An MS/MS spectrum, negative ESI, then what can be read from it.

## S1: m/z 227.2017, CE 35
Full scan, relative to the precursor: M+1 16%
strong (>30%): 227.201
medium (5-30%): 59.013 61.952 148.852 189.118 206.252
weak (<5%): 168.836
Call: Composition C14H27O2-; not identified further. Possibly formed in the source. Confidence 0.99. Retention time: 4.2 min.

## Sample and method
Sample origin: Vibrio cholerae
MS platform: Thermo Fusion Orbitrap
Method: hilic neg
Strain: N16961 background
Genotype: wild type
Material: bacterial cells
Sample metadata: sample source: Bacterial origin
Project: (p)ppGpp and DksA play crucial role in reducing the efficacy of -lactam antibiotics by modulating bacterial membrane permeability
